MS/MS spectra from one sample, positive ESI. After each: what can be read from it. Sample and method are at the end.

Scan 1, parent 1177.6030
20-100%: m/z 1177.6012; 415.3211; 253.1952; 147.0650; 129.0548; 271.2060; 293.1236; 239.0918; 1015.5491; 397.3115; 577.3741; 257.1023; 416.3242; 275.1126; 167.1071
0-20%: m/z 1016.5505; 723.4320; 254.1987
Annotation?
Assigned ions: 415.3211 C27H43O3+, 253.1952 C19H25+, 147.0650 C6H11O4+, 129.0548 C6H9O3+. Ion formula C57H93O25+; adduct and structure open. Likely class: Steroids and steroid derivatives. Observed at 4.6 min.
Structure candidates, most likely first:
- CC1=C(CCC(C)COC2OC(CO)C(O)C(O)C2O)OC2CC3C4CC=C5CC(OC6OC(CO)C(OC7OC(C)C(OC8OC(C)C(O)C(O)C8O)C(O)C7O)C(O)C6OC6OC(C)C(O)C(O)C6O)CCC5(C)C4CCC3(C)C12 as [M+H]+: 0.30
- CC1CCC2(OC1)OC1CC3C4CC=C5CC(OC6OC(CO)C(OC7OC(C)C(OC8OC(C)C(O)C(O)C8OC8OC(CO)C(O)C(O)C8O)C(O)C7O)C(O)C6OC6OC(C)C(O)C(O)C6O)CCC5(C)C4CCC3(C)C1C2C as [M+H]+: 0.16
- Dichotomin, CC(CCC1(O)OC2CC3C4CC=C5CC(OC6OC(CO)C(OC7OC(C)C(OC8OC(C)C(O)C(O)C8O)C(O)C7O)C(O)C6OC6OC(C)C(O)C(O)C6O)CCC5(C)C4CCC3(C)C2C1C)COC1OC(CO)C(O)C(O)C1O as [M+H-H2O]+: 0.05
- not listed: 0.49

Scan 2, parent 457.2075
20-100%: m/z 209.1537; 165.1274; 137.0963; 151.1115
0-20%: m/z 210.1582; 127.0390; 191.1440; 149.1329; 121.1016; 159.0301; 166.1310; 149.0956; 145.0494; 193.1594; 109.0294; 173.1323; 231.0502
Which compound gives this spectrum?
Assigned ions: 209.1537 C13H21O2+, 165.1274 C11H17O+. Ion formula C22H33O10+; adduct and structure open. Likely class: Fatty Acyls. Observed at 4.2 min.

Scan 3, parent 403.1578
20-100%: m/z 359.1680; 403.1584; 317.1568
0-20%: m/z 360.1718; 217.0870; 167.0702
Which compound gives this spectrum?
Main product ions: 359.1680 C15H28NaO8+, 317.1568 C13H26NaO7+, 217.0870 C13H13O3+, 167.0702 C9H11O3+. C16H28NaO10+; most likely C16H28O10 as [M+Na]+. No structure assigned. Observed at 4.0 min.

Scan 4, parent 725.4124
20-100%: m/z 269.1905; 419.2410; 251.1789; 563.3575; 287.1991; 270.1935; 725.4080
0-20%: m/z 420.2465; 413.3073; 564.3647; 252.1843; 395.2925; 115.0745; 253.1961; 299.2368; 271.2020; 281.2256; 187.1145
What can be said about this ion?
Ion formula C38H61O13+; adduct and structure open. Likely class: Steroids and steroid derivatives. Observed at 4.3 min.
Structure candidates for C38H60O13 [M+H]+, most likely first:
- CC1CCC2(OC1)OC1CC3C4CC=C5CC(O)CC(OC6OCC(O)C(O)C6OC6OC(CO)C(O)C(O)C6O)C5(C)C4CCC3(C)C1C2C: 0.11
- not listed: 0.89

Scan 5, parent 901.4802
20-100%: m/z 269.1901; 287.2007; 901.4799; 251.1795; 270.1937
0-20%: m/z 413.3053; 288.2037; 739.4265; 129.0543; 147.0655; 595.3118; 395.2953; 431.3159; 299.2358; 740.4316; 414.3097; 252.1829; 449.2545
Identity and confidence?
Peaks explained: 287.2007 C19H27O2+, 269.1901 C19H25O+, 251.1795 C19H23+. Ion formula C45H73O18+; adduct and structure open. Likely class: Steroids and steroid derivatives. Observed at 4.2 min.
Structure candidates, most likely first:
- CC(CCC1(O)OC2CC3C4CC=C5CC(O)CC(OC6OC(CO)C(O)C(O)C6O)C5(C)C4CCC3(C)C2C1C)COC1OC(CO)C(O)C(O)C1OC1OC(C)C(O)C(O)C1O as [M+H-H2O]+: 0.15
- CC(CCC1(O)OC2CC3C4CC=C5CC(O)CC(OC6OC(CO)C(O)C(O)C6OC6OC(C)C(O)C(O)C6O)C5(C)C4CCC3(C)C2C1C)COC1OC(CO)C(O)C(O)C1O as [M+H-H2O]+: 0.09
- CC(CCC1(O)OC2CC3C4=CC=C5CC(OC6OC(CO)C(O)C(O)C6OC6OC(C)C(O)C(O)C6O)CCC5(C)C4CCC3(C)C2C1C)COC1OC(CO)C(O)C(O)C1O as [M+H]+: 0.08
- CC1CCC2(OC1)OC1CC3C4CC=C5CC(OC6OC(CO)C(O)C(OC7OC(CO)C(O)C(O)C7O)C6OC6OC(C)C(O)C(O)C6O)CC(O)C5(C)C4CCC3(C)C1C2C as [M+H]+: 0.04
- CC(CCC1(O)OC2CC3C4CC=C5CC(OC6OC(CO)C(O)C(O)C6OC6OC(C)C(O)C(O)C6O)CC(O)C5(C)C4CCC3(C)C2C1C)COC1OC(CO)C(O)C(O)C1O as [M+H-H2O]+ (in silico): 0.03
- not listed: 0.61

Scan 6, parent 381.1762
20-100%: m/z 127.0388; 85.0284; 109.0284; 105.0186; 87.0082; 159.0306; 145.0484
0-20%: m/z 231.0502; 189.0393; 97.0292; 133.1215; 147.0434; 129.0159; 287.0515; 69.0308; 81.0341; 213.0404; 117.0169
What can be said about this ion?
Peaks explained: 127.0388 C6H7O3+, 109.0284 C6H5O2+, 105.0186 C3H5O4+, 85.0284 C4H5O2+. C16H29O10+; most likely C16H28O10 as [M+H]+. No structure assigned. Likely class: Fatty Acyls. Observed at 4.0 min.

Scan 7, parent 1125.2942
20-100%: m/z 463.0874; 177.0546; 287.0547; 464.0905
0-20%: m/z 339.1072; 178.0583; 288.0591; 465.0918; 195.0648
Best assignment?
Fragments: 463.0874 C21H19O12+, 287.0547 C15H11O6+, 177.0546 C10H9O3+. Ion formula C49H57O30+; adduct and structure open. Likely class: Flavonoids. Observed at 3.7 min.

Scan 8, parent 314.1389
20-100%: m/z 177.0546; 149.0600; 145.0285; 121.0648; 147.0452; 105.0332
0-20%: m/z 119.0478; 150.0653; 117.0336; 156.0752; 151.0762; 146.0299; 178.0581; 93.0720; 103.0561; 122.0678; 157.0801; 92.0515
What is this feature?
Diagnostic: 177.0546 feruloyl acylium. Formula C18H19NO4, ion [M+H]+. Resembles feruloyltyramine (COc1cc(C=CC(=O)NCCc2ccc(O)cc2)ccc1O) but not peak for peak; possibly an isomer. Belongs to Benzenoids / Phenols. Observed at 4.5 min.

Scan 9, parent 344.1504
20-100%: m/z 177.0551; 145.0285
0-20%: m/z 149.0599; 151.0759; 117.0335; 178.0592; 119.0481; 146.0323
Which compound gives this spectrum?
Fragments: 177.0551 C10H9O3+, 151.0759 C9H11O2+, 149.0599 C9H9O2+, 145.0285 C9H5O2+, 117.0335 C8H5O+. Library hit: n-feruloyl-3-methoxytyramine; C19H21NO5; [M+H]+; COc1cc(C=CC(O)=NCCc2ccc(O)c(OC)c2)ccc1O. Compound class: Cinnamic acids and derivatives. Observed at 4.5 min.

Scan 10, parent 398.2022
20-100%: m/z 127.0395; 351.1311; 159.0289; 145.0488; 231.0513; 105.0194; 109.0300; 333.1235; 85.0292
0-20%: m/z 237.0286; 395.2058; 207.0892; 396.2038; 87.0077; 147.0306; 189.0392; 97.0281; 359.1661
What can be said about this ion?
C16H32NO10+; most likely C16H28O10 as [M+NH4]+. No structure assigned. Another ion of the same compound would help confirm this. Observed at 4.1 min.

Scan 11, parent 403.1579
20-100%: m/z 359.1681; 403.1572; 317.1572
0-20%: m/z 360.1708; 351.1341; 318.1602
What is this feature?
C16H28NaO10+; most likely C16H28O10 as [M+Na]+. No structure assigned. Likely class: Fatty Acyls. Another ion of the same compound would help confirm this. Observed at 4.1 min.

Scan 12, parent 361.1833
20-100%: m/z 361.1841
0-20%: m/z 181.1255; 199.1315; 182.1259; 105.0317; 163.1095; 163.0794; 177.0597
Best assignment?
Unknown. Observed at 3.7 min.

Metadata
Source given for the study: food metagenome
Instrument: maXis
Preparation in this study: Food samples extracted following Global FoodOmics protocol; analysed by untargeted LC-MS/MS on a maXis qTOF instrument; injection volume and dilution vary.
Method: dilution 1x
Material: raw green onion
Dataset: GFOP - subsets - Qemistree
Keywords: food, global foodomics
